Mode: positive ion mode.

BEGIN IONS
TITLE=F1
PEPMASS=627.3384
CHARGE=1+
51.9258 4
55.0547 7 C4H7+
73.0286 8 C3H5O2+
77.8786 6
79.9945 4
83.0857 7 C6H11+
87.0440 7 C4H7O2+
89.0597 23
126.0914 18 C7H12NO+
133.0862 16
166.0865 12 C9H12NO2+
168.1021 7 C9H14NO2+
173.0046 4
178.2042 5
180.1021 100 C10H14NO2+
208.1143 5
291.1690 6
299.1385 15 C17H19N2O3+
299.9008 6
301.1556 7 C17H21N2O3+
305.1862 6 C17H25N2O3+
359.1602 10 C19H23N2O5+
361.1744 6
377.1708 49 C19H25N2O6+
378.1738 14
466.2344 11 C26H32N3O5+
502.2556 15 C26H36N3O7+
514.1003 6
514.7817 5
532.1468 5
600.6185 5
END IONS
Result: Likely formula C33H46N4O8 ([M+H]+, ion C33H47N4O8+). Class: Tetrapyrroles and derivatives. Observed at 3.8 min.

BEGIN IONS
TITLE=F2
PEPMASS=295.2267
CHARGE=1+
55.0547 17 C4H7+
57.0704 25 C4H9+
67.0545 56 C5H7+
69.0702 33 C5H9+
71.0858 29 C5H11+
79.0544 23 C6H7+
81.0700 82 C6H9+
83.0856 29 C6H11+
85.0650 17 C5H9O+
90.9767 25
93.0700 46 C7H9+
95.0856 80 C7H11+
97.1012 20 C7H13+
99.0805 34 C6H11O+
105.0700 21 C8H9+
107.0856 50 C8H11+
109.1013 41 C8H13+
119.0859 21 C9H11+
121.1014 72 C9H13+
123.1171 18 C9H15+
125.0963 24 C8H13O+
133.1015 24 C10H13+
135.1171 71 C10H15+
137.1330 21 C10H17+
147.1169 25 C11H15+
149.1326 21 C11H17+
151.1121 27 C10H15O+
159.1169 23 C12H15+
161.1326 21 C12H17+
171.1380 58 C10H19O2+
177.1640 44 C13H21+
241.1950 20 C18H25+
277.2162 100 C18H29O2+
278.2194 18
279.2323 30
295.2259 42 precursor
END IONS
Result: Composition C18H31O3+; not identified further. Observed at 4.3 min.

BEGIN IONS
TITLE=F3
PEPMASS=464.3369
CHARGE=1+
67.0546 19 C5H7+
81.0700 31 C6H9+
90.0550 23 C3H8NO2+
91.0543 11 C7H7+
93.0699 18 C7H9+
95.0855 22 C7H11+
97.0649 11 C6H9O+
105.0700 21 C8H9+
107.0857 23 C8H11+
109.1014 25 C8H13+
121.1014 17 C9H13+
123.0805 11 C8H11O+
131.0858 13 C10H11+
133.1014 16 C10H13+
135.1171 21 C10H15+
145.1015 17 C11H13+
147.1169 12 C11H15+
151.0756 20 C9H11O2+
157.1011 20 C12H13+
159.1169 16 C12H15+
161.1325 11 C12H17+
171.1170 11 C13H15+
175.1485 13 C13H19+
211.1483 12 C16H19+
251.1794 11 C19H23+
286.1932 11 C19H26O2+•
287.1999 19 C19H27O2+
393.2783 16 C27H37O2+
395.2961 31
403.2955 11
411.2895 24 C27H39O3+
413.3043 71
428.3169 16 C27H42NO3+
429.2988 100 C27H41O4+
430.3024 30
431.3151 26
END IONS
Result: Tentative composition C27H46NO5+. Observed at 4.6 min.

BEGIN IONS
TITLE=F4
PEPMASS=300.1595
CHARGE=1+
69.0702 24 C5H9+
70.0654 2
70.0735 2
81.0700 2
84.0809 11 C5H10N+
86.0965 19 C5H12N+
89.0599 2
93.0699 2
95.0855 1
97.1012 2
109.1013 2
112.0758 100 C6H10NO+
113.0792 6
121.1014 2
123.0442 2
131.0495 5 C9H7O+
131.0860 1
133.1014 3
138.0914 3
141.0702 12 C11H9+
145.1016 2
149.0598 7 C9H9O2+
152.1068 2
164.1071 13 C10H14NO+
165.1107 2
169.0649 42 C12H9O+
170.0681 5
173.0598 5 C11H9O2+
187.0757 16 C12H11O2+
188.0790 2
197.0601 17 C13H9O2+
198.0632 3
215.0704 55 C13H11O3+
216.0737 9
240.2322 6
300.1595 20 precursor
END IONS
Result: Likely formula C18H21NO3 ([M+H]+, ion C18H22NO3+). Observed at 4.2 min.
Candidates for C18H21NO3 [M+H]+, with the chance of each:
- O=C(C=CC=CC=Cc1ccc(O)c(O)c1)N1CCCCC1, p=45%
- O=C(CC=CC=Cc1ccc2c(c1)OCO2)N1CCCCC1, p=9%
- not listed, p=46%

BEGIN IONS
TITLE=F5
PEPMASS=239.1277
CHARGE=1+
57.0340 5 C3H5O+
59.0496 92 C3H7O+
60.0529 3
95.0491 1
105.0336 100 C7H5O+
106.0369 9
117.0911 4
123.0441 3
163.0753 93 C10H11O2+
164.0788 11
END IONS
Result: Likely formula C13H18O4 ([M+H]+, ion C13H19O4+). Class: Benzene and substituted derivatives. Observed at 3.9 min.
Candidates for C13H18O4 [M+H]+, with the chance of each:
- 1-(1-hydroxypropan-2-yloxy)propan-2-yl benzoate, CC(CO)OCC(C)OC(=O)c1ccccc1, p=5%
- 3-(3-hydroxypropoxy)propyl benzoate, O=C(OCCCOCCCO)c1ccccc1, p=4%
- 1-(2-hydroxypropoxy)propan-2-yl benzoate, CC(O)COCC(C)OC(=O)c1ccccc1, p=3%
- not listed, p=88%

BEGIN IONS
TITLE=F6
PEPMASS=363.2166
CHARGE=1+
67.0545 7 C5H7+
69.0702 6 C5H9+
79.0543 6 C6H7+
81.0700 21 C6H9+
91.0542 8 C7H7+
93.0699 85 C7H9+
94.0732 6
95.0855 20 C7H11+
105.0700 13 C8H9+
107.0856 16 C8H11+
109.1014 11 C8H13+
119.0857 9 C9H11+
121.1013 13 C9H13+
123.1170 16 C9H15+
131.0859 9 C10H11+
133.1014 46 C10H13+
135.1171 8 C10H15+
145.1012 9 C11H13+
147.1170 12 C11H15+
149.0962 10 C10H13O+
151.1118 53 C10H15O+
152.1152 9
153.0911 9 C9H13O2+
159.1166 7 C12H15+
167.1064 8 C10H15O2+
193.1228 7 C12H17O2+
222.1126 6
257.1900 12 C18H25O+
275.2004 61 C18H27O2+
281.1901 9 C20H25O+
293.2110 100 C18H29O3+
294.2141 10
299.2009 9 C20H27O2+
311.2213 38
327.1964 10 C21H27O3+
345.2067 9 C21H29O4+
END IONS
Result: Likely formula C21H30O5 ([M+H]+, ion C21H31O5+). Observed at 3.8 min.
Candidates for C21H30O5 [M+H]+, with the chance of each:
- CC(=CCCC1C(=O)OC2OC21)CC(O)CC(C)CCCc1ccoc1, p=8%
- CC(=CCCC12CC(=O)OC1O2)CC(O)CC(C)CCCc1ccoc1, p=4%
- CC(=CCCc1ccoc1)CC(O)CC(C)CCCC1=CC(=O)OC1O, p=3%
- not listed, p=85%

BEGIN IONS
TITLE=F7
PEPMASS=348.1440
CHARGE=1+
107.0492 1
121.1014 1
180.1020 1
207.0811 1
221.0962 6 C16H13O+
223.1078 1
225.0909 3
249.0910 13 C17H13O2+
250.0942 2
267.1016 30 C17H15O3+
268.1049 7
277.0860 4
285.1122 3
295.0965 100 C18H15O4+
296.0998 23
297.1028 2
313.1070 9 C18H17O5+
314.1105 2
END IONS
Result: Likely formula C18H18O6 ([M+NH4]+, ion C18H22NO6+). Observed at 3.2 min.
Candidates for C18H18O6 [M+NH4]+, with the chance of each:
- O=C(O)CCc1ccc(O)c(-c2cc(CCC(=O)O)ccc2O)c1, p=21%
- 2,2-bis(3-hydroxyphenyl)hexanedioic acid, O=C(O)CCCC(C(=O)O)(c1cccc(O)c1)c1cccc(O)c1, p=5%
- not listed, p=74%

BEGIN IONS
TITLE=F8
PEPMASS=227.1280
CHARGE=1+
55.0547 6 C4H7+
67.0545 9 C5H7+
69.0702 6 C5H9+
71.0494 3 C4H7O+
79.0544 13 C6H7+
81.0700 15 C6H9+
83.0856 10 C6H11+
93.0699 24 C7H9+
95.0491 5 C6H7O+
95.0856 34 C7H11+
97.0648 3 C6H9O+
99.0441 7
105.0701 6 C8H9+
107.0492 7 C7H7O+
107.0856 26 C8H11+
109.0649 4
109.1013 7 C8H13+
117.0700 6 C9H9+
119.0858 10 C9H11+
121.0650 5 C8H9O+
121.1014 17 C9H13+
123.0806 7
133.1013 6 C10H13+
135.0805 5
135.1171 66 C10H15+
136.1205 8
145.1014 34 C11H13+
146.1046 4
149.0600 8
163.1117 100 C11H15O+
164.1153 13
181.1226 18 C11H17O2+
182.1259 3
191.1067 4 C12H15O2+
209.1177 9 C12H17O3+
227.1278 89 precursor
END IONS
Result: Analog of Dodecanedioic acid (O=C(O)CCCCCCCCCCC(=O)O); mass difference -4.0313, -H4. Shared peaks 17, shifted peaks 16. Likely C12H18O4, observed as [M+H]+. The scaffold is a hypothesis. Observed at 3.6 min.

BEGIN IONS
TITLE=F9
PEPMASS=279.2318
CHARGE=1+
55.0548 8 C4H7+
57.0704 11 C4H9+
67.0546 73 C5H7+
69.0702 25 C5H9+
71.0858 9 C5H11+
79.0544 14 C6H7+
81.0700 100 C6H9+
83.0857 15 C6H11+
91.0542 8 C7H7+
91.8888 17
93.0700 24 C7H9+
95.0855 95 C7H11+
96.0889 9
97.1011 11 C7H13+
105.0701 9 C8H9+
107.0856 24 C8H11+
109.1013 61 C8H13+
119.0859 16 C9H11+
121.1013 28 C9H13+
123.1171 18 C9H15+
131.0858 10 C10H11+
135.1172 19 C10H15+
137.1330 19 C10H17+
145.1019 9 C11H13+
147.1170 13 C11H15+
149.0235 12
149.0966 9 C10H13O+
149.1328 14 C11H17+
163.1116 9 C11H15O+
173.1325 16
187.1483 9
195.1383 7 C12H19O2+
219.0572 9
243.2108 10 C18H27+
261.2220 9 C18H29O+
279.2320 48 precursor
END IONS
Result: Composition C18H31O2+; not identified further. Class: Fatty Acyls. Observed at 4.7 min.

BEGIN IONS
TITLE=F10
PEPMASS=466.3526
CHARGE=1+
79.0544 12 C6H7+
81.0700 34 C6H9+
93.0699 13 C7H9+
95.0855 22 C7H11+
97.1011 18 C7H13+
105.0699 15 C8H9+
107.0855 26 C8H11+
109.1013 28 C8H13+
119.0857 19 C9H11+
121.1013 19 C9H13+
125.0962 14 C8H13O+
131.0859 15 C10H11+
133.1014 25 C10H13+
135.1168 13 C10H15+
145.1015 43 C11H13+
147.1171 24 C11H15+
159.1169 30 C12H15+
161.0961 13 C11H13O+
161.1324 22 C12H17+
199.1485 13 C15H19+
213.1640 21 C16H21+
215.1785 14
235.1689 22 C15H23O2+
269.1902 12
287.2002 20
377.2839 17 C27H37O+
395.2948 59 C27H39O2+
396.2986 19
397.3094 19
403.2963 12
413.3054 100 C27H41O3+
414.3077 36
415.3203 39
430.3024 15
431.3155 58 C27H43O4+
432.3187 16
END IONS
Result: Likely formula C27H44O5 ([M+NH4]+, ion C27H48NO5+). Observed at 4.6 min.

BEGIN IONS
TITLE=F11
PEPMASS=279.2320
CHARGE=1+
57.0704 11 C4H9+
67.0546 61 C5H7+
69.0703 15 C5H9+
71.0857 8 C5H11+
79.0544 9 C6H7+
81.0701 100 C6H9+
82.0734 11
83.0495 6 C5H7O+
83.0855 10 C6H11+
91.8892 14
93.0698 17 C7H9+
95.0856 94 C7H11+
97.1013 9 C7H13+
107.0856 12 C8H11+
109.1014 57 C8H13+
119.0856 10 C9H11+
121.1013 21 C9H13+
123.1168 25 C9H15+
131.0856 8 C10H11+
133.1017 9 C10H13+
135.1171 18 C10H15+
137.1328 13 C10H17+
145.1015 8 C11H13+
147.1170 7 C11H15+
149.0236 15
149.1328 16 C11H17+
153.1273 9 C10H17O+
159.1169 7
161.1330 7 C12H17+
173.1329 12
204.0439 7
209.1542 10 C13H21O2+
219.0571 31
261.1851 6
261.2213 7 C18H29O+
279.2325 42 precursor
END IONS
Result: Composition C18H31O2+; not identified further. Class: Fatty Acyls. Observed at 4.3 min.

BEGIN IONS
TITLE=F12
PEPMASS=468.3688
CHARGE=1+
67.0546 17 C5H7+
69.0702 12 C5H9+
79.0545 11 C6H7+
81.0700 50 C6H9+
83.0857 19 C6H11+
93.0699 28 C7H9+
95.0855 47 C7H11+
105.0700 25 C8H9+
107.0856 31 C8H11+
109.1013 27 C8H13+
119.0856 30 C9H11+
121.1016 10 C9H13+
131.0857 11 C10H11+
133.1014 28 C10H13+
135.1170 21 C10H15+
143.0857 13 C11H11+
145.1013 16 C11H13+
147.1171 23 C11H15+
149.1327 15 C11H17+
153.0914 11 C9H13O2+
159.1168 30 C12H15+
161.0960 30 C11H13O+
161.1325 18 C12H17+
171.1169 12 C13H15+
173.1329 15 C13H17+
175.1482 11 C13H19+
187.1484 11 C14H19+
189.1641 12 C14H21+
213.1642 16 C16H21+
345.1805 20
379.3018 10
381.3141 13
397.3100 100 C27H41O2+
398.3138 36
399.3261 13
415.3210 23 C27H43O3+
END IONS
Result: Likely formula C27H46O5 ([M+NH4]+, ion C27H50NO5+). Class: Steroids and steroid derivatives. Observed at 4.4 min.
Candidates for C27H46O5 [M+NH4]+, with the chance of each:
- CCC1C(O)C2C(CC(O)C3(C)C(C(C)CC(C)C(=O)O)CCC23)C2(C)CCC(O)CC12, p=8%
- CCCC1C(O)C2C(CC(O)C3(C)C(C(C)CCC(=O)O)CCC23)C2(C)CCC(O)CC12, p=4%
- CCC1C(O)C2C3CCC(C(C)CCCC(=O)O)C3(C)CC(O)C2C2(C)CCC(O)CC12, p=3%
- not listed, p=85%

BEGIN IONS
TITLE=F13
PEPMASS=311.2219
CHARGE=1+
71.0494 34 C4H7O+
81.0700 25 C6H9+
85.0649 33 C5H9O+
93.0699 26 C7H9+
95.0854 22 C7H11+
99.0440 19 C5H7O2+
99.0805 30 C6H11O+
105.0700 50 C8H9+
107.0856 83 C8H11+
109.1013 41 C8H13+
119.0857 28 C9H11+
121.1013 26 C9H13+
123.0806 40 C8H11O+
125.0963 43 C8H13O+
127.0756 26 C7H11O2+
127.1119 67 C8H15O+
131.0858 14 C10H11+
133.1014 34 C10H13+
135.1171 24 C10H15+
145.1014 18 C11H13+
147.1170 21 C11H15+
149.0961 23 C10H13O+
151.1119 18 C10H15O+
155.1067 51 C9H15O2+
156.0115 17
156.0768 20
165.1275 26 C11H17O+
171.1168 14 C13H15+
175.1483 60 C13H19+
189.1278 35
193.1591 94 C13H21O+
211.1695 100 C13H23O2+
212.1731 15
257.1900 16 C18H25O+
275.2006 61 C18H27O2+
293.2112 54 C18H29O3+
END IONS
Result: Composition C18H31O4+; not identified further. Observed at 3.5 min.

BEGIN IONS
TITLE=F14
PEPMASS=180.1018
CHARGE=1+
57.0339 1
61.0288 1
81.0701 1 C6H9+
85.0286 1 C4H5O2+
93.0699 1 C7H9+
95.0857 1 C7H11+
96.9720 1
99.0439 1 C5H7O2+
105.0336 1 C7H5O+
105.0702 1 C8H9+
107.0855 1 C8H11+
108.0809 1 C7H10N+
110.0964 3 C7H12N+
111.9684 6
112.9668 1
120.0810 11 C8H10N+
121.0846 1
121.0888 6 C8H11N+•
121.1014 2 C9H13+
123.0806 5 C8H11O+
127.0392 1
129.9792 2
134.0970 3 C9H12N+
135.0804 1 C9H11O+
135.1042 1
136.0764 1 C8H10NO+
136.1125 4 C9H14N+
138.0917 15 C8H12NO+
139.0950 1
139.9635 1
145.1015 1
157.9740 1
162.0913 5 C10H12NO+
163.1119 1
164.0705 1 C9H10NO2+
180.1021 100 precursor
END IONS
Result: Composition C10H14NO2+; not identified further. Observed at 4.5 min.

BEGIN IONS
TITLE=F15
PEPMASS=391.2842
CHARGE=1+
81.0700 17
93.0699 11
95.0855 21 C7H11+
105.0700 13 C8H9+
107.0856 25 C8H11+
109.1013 21 C8H13+
119.0857 22 C9H11+
121.1013 23 C9H13+
133.1014 23 C10H13+
135.1170 20 C10H15+
145.1014 24 C11H13+
147.1170 43 C11H15+
149.0235 50
149.1326 22 C11H17+
159.1168 19 C12H15+
161.1325 43 C12H17+
163.1481 11 C12H19+
175.1484 13 C13H19+
187.1484 12 C14H19+
199.1485 22 C15H19+
201.1642 25 C15H21+
213.1640 21 C16H21+
215.1795 38 C16H23+
255.1743 12
259.1693 11 C17H23O2+
309.2576 66 C23H33+
310.2610 19
319.2421 16 C24H31+
327.2682 80 C23H35O+
328.2715 23
337.2525 45 C24H33O+
338.2557 13
355.2631 100 C24H35O2+
356.2666 30
373.2737 53 C24H37O3+
374.2773 17
END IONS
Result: [M+H]+, C24H38O4, CC(CCC(=O)O)C1CCC2C3CCC4CC(O)CCC4(C)C3CC(=O)C12C, 12-Ketolithocholic acid [level 2]. Observed at 4.5 min.

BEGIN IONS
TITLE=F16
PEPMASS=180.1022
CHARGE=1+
79.0543 1 C6H7+
85.0285 1 C4H5O2+
91.8892 1
93.0699 1 C7H9+
95.0855 1 C7H11+
105.0335 1 C7H5O+
107.0729 1
107.0855 1 C8H11+
108.0807 1 C7H10N+
111.9684 3
112.9669 1
119.0856 1 C9H11+
120.0809 12 C8H10N+
121.0843 1
121.0887 6 C8H11N+•
121.1014 2 C9H13+
123.0806 12 C8H11O+
129.9791 1
134.0965 1 C9H12N+
135.0807 1 C9H11O+
135.1172 1
136.1125 1 C9H14N+
138.0917 3 C8H12NO+
139.9637 1
157.9739 1
162.0914 6 C10H12NO+
163.0755 1 C10H11O2+
163.0947 1
163.1117 1
180.1021 100 precursor
END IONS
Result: Composition C10H14NO2+; not identified further. Observed at 3.5 min.

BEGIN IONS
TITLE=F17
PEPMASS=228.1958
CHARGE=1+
55.0547 16 C4H7+
57.0704 17 C4H9+
62.0605 18 C2H8NO+
67.0546 35 C5H7+
69.0702 25 C5H9+
71.0858 8 C5H11+
81.0700 47 C6H9+
83.0857 39 C6H11+
93.0700 14 C7H9+
95.0856 100 C7H11+
96.0889 7
97.0649 12 C6H9O+
97.1012 27 C7H13+
105.0700 9 C8H9+
107.0857 9 C8H11+
109.1013 67 C8H13+
110.1047 7
111.0806 12 C7H11O+
119.0858 17 C9H11+
121.1012 7 C9H13+
123.0806 7 C8H11O+
123.1170 8 C9H15+
133.1015 21 C10H13+
135.1170 8 C10H15+
137.0966 8
147.1171 14 C11H15+
149.1325 7 C11H17+
151.1482 6 C11H19+
165.0699 7
175.1484 59 C13H19+
176.1518 9
182.0969 28
193.1591 25 C13H21O+
211.1692 7 C13H23O2+
212.2374 18
228.1958 13 precursor
END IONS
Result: Composition C13H26NO2+; not identified further. Class: Fatty Acyls. Observed at 4.2 min.

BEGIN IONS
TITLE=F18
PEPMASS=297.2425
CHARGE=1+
57.0704 25 C4H9+
67.0546 53 C5H7+
69.0702 32 C5H9+
71.0494 14 C4H7O+
71.0858 49 C5H11+
79.0544 20 C6H7+
81.0700 100 C6H9+
83.0857 21 C6H11+
85.1013 16 C6H13+
91.0543 15 C7H7+
91.8884 21
93.0699 19 C7H9+
95.0856 92 C7H11+
97.0648 13 C6H9O+
97.1011 22 C7H13+
99.0805 39 C6H11O+
107.0855 35 C8H11+
109.1014 57 C8H13+
113.0962 20 C7H13O+
115.0755 31 C6H11O2+
119.0857 13 C9H11+
121.1014 35 C9H13+
123.1170 30 C9H15+
133.1015 24 C10H13+
135.1173 27 C10H15+
137.1329 24 C10H17+
147.1171 27 C11H15+
149.0599 36
161.1326 14 C12H17+
163.0756 14
163.1120 13 C11H15O+
165.1278 12 C11H17O+
243.2109 17 C18H27+
261.2213 28 C18H29O+
279.2318 85 C18H31O2+
280.2356 15
END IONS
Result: Composition C18H33O3+; not identified further. Observed at 4.8 min.
